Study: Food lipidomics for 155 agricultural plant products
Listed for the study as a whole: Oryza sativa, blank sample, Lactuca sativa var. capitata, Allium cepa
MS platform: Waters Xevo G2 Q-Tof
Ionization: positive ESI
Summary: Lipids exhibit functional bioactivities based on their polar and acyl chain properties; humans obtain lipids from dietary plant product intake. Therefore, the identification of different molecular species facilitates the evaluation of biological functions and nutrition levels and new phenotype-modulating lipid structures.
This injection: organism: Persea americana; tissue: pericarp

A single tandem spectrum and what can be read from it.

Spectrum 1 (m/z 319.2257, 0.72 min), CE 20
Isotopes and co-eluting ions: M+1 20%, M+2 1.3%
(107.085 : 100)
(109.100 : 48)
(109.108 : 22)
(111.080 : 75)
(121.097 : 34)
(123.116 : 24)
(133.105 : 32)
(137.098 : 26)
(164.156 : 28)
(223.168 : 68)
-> Composition C20H31O3+; not identified further.
